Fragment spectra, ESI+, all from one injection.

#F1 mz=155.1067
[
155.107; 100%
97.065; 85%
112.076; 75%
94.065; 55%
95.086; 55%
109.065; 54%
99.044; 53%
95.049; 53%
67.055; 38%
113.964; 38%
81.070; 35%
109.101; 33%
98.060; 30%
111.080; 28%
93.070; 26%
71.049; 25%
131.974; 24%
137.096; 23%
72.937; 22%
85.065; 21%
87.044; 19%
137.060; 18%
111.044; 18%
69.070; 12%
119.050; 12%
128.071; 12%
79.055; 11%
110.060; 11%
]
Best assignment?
C9H15O2+; most likely C9H14O2 as [M+H]+. No structure assigned. Eluted at 0.9 min.
Assigned peaks: 67.055 C5H7+ (loss of C4H8O2) | 69.070 C5H9+ (loss of C4H6O2) | 71.049 C4H7O+ (loss of C5H8O) | 79.055 C6H7+ (loss of C3H8O2) | 81.070 C6H9+ (loss of C3H6O2) | 85.065 C5H9O+ (loss of C4H6O) | 87.044 C4H7O2+ (loss of C5H8) | 93.070 C7H9+ (loss of C2H6O2) | 95.049 C6H7O+ (loss of C3H8O) | 95.086 C7H11+ (loss of C2H4O2) | 97.065 C6H9O+ (loss of C3H6O) | 99.044 C5H7O2+ (loss of C4H8) | 109.065 C7H9O+ (loss of C2H6O) | 109.101 C8H13+ (loss of CH2O2) | 111.044 C6H7O2+ (loss of C3H8) | 111.080 C7H11O+ (loss of C2H4O) | 137.096 C9H13O+ (loss of H2O) | 155.107 precursor

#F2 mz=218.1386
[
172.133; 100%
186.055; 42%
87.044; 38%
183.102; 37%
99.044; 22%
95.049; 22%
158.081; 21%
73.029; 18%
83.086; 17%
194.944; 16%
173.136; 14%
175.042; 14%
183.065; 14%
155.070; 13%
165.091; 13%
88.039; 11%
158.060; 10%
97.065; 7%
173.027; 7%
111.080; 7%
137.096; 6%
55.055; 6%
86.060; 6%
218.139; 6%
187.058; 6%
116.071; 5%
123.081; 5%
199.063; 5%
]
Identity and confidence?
The ion is C10H20NO4+. Likely class: Carboxylic acids and derivatives. Eluted at 0.9 min.
Assigned peaks: 55.055 C4H7+ | 73.029 C3H5O2+ | 83.086 C6H11+ | 86.060 C4H8NO+ | 87.044 C4H7O2+ | 88.039 C3H6NO2+ | 95.049 C6H7O+ | 97.065 C6H9O+ | 99.044 C5H7O2+ | 111.080 C7H11O+ | 116.071 C5H10NO2+ | 123.081 C8H11O+ (loss of C2H9NO3) | 137.096 C9H13O+ (loss of CH7NO3) | 155.070 C8H11O3+ (loss of C2H9NO) | 158.081 C7H12NO3+ (loss of C3H8O) | 165.091 C10H13O2+ (loss of 2 H2O + NH3) | 172.133 C9H18NO2+ (loss of CH2O2) | 183.102 C10H15O3+ (loss of H2O + NH3) | 218.139 precursor

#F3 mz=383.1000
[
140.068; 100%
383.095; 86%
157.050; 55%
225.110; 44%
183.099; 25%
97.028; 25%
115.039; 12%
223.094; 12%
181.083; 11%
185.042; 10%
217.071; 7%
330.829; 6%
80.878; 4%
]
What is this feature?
Unknown. Eluted at 1.0 min.

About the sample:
Species: Homo sapiens
MS platform: Q Exactive
Study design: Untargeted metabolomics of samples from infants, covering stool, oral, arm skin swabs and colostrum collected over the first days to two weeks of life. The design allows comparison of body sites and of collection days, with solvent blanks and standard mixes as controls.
This injection: extract: ethanol-water (9:1); material: arm skin swab; time: day 14; method: C18 reverse phase, positive ESI, Q Exactive
